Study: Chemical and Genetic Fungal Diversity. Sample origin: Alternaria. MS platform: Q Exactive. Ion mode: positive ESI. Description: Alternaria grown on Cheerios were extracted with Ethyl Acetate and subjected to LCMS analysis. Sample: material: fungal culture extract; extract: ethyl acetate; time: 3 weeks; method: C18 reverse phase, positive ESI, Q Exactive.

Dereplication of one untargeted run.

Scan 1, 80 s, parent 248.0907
81.0699 20 C6H9+
95.0852 24 C7H11+
105.0695 30 C8H9+
112.0392 19 C5H6NO2+
121.1010 21
123.0439 20 C7H7O2+
131.0850 33 C10H11+
133.0645 70 C9H9O+
159.0801 47 C11H11O+ loss of C2H3NO3
161.0592 88 C10H9O2+ loss of C3H5NO2
174.0909 36 C11H12NO+ loss of C2H2O3
175.0752 37 C11H11O2+ loss of C2H3NO2
177.0906 29 C11H13O2+ loss of C2HNO2
178.0855 40 C10H12NO2+ loss of C3H2O2
179.0695 22 C10H11O3+ loss of C3H3NO
187.0751 36 C12H11O2+ loss of CH3NO2
192.1017 23 C11H14NO2+ loss of C2O2
202.0856 100 C12H12NO2+ loss of CH2O2
203.0700 27 C12H11O3+ loss of CH3NO
205.0856 29 C12H13O3+ loss of HNCO
207.0998 91
208.0952 20
220.0961 63 C12H14NO3+ loss of CO
221.0805 32 C12H13O4+ loss of HCN
224.9270 37
230.0800 46 C13H12NO3+ loss of H2O
231.0647 31 C13H11O4+ loss of NH3
248.0914 93 precursor
What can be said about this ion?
The ion is C13H14NO4+. Confidence 0.99.

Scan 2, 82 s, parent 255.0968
57.0700 5 C4H9+
69.0699 5 C5H9+
71.0855 3
81.0696 4 C6H9+
83.0854 5 C6H11+
93.0696 3
95.0853 4 C7H11+
97.0645 3
97.1009 4
107.0853 3
119.0728 3
121.1010 4
131.0727 36 C9H9N+•
132.0569 7
135.1167 4 C10H15+
149.1320 3
152.0705 5 C8H10NO2+
160.0627 6
165.0655 100 C8H9N2O2+ loss of C3H6O3
166.0691 4
173.0831 14
177.0655 26 C9H9N2O2+ loss of C2H6O3
195.0761 57 C9H11N2O3+ loss of C2H4O2
202.0735 4
207.0759 11 C10H11N2O3+ loss of CH4O2
219.0761 6 C11H11N2O3+ loss of 2 H2O
237.0868 34 C11H13N2O4+ loss of H2O
238.0901 3
Which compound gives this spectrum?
The ion is C11H15N2O5+. Likely class: Benzene and substituted derivatives. Confidence 1.00.

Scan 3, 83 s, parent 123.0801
53.0387 4 C4H5+ loss of C4H6O
55.0181 5 C3H3O+ loss of C5H8
55.0544 3
56.9649 1
65.0386 3
67.0542 37 C5H7+ loss of C3H4O
69.9770 4
77.0382 1
79.0176 6 C5H3O+ loss of C3H8
79.0541 27 C6H7+ loss of C2H4O
80.0493 21
81.0334 3
81.0697 40 C6H9+ loss of C2H2O
82.0731 1
88.0229 3
93.0696 4
94.0649 8
95.0489 100 C6H7O+ loss of C2H4
95.0853 27 C7H11+ loss of CO
96.0441 27
96.0521 4
96.0809 1
100.0240 1
105.0325 6
105.0445 2
105.0693 5 C8H9+ loss of H2O
106.0286 3
123.0800 46 precursor
What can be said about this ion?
The ion is C8H11O+. May be an in-source fragment. Confidence 1.00.

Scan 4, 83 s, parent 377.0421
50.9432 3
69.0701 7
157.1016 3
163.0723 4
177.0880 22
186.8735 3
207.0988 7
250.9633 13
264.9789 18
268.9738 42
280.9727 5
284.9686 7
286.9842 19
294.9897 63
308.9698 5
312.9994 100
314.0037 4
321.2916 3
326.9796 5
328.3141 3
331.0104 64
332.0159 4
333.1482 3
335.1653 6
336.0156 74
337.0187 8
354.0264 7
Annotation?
Unknown.

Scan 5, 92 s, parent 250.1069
81.0697 30 C6H9+
86.0598 98 C4H8NO+
105.0696 24 C8H9+
112.0391 66 C5H6NO2+
133.0647 49 C9H9O+
150.0674 25 C9H10O2+•
159.0803 24 C11H11O+ loss of C2H5NO3
161.0592 85 C10H9O2+ loss of C3H7NO2
161.0957 42 C11H13O+ loss of C2H3NO3
163.0749 30 C10H11O2+ loss of C3H5NO2
175.0748 22 C11H11O2+ loss of C2H5NO2
176.1067 34 C11H14NO+ loss of C2H2O3
177.0906 51 C11H13O2+ loss of C2H3NO2
178.0851 45 C10H12NO2+ loss of C3H4O2
179.0703 37 C10H11O3+ loss of C3H5NO
187.0751 27 C12H11O2+ loss of CH5NO2
189.0907 36 C12H13O2+ loss of CH3NO2
191.0697 64 C11H11O3+ loss of C2H5NO
200.1457 32
204.0655 22 C11H10NO3+ loss of C2H6O
204.1011 96 C12H14NO2+ loss of CH2O2
205.0856 75 C12H13O3+ loss of CH3NO
208.0919 27
215.0693 28 C13H11O3+ loss of H2O + NH3
221.0805 36 C12H13O4+ loss of CH3N
232.0958 51 C13H14NO3+ loss of H2O
233.0810 26 C13H13O4+ loss of NH3
250.1064 100 precursor
What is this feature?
The ion is C13H16NO4+. Confidence 0.96.
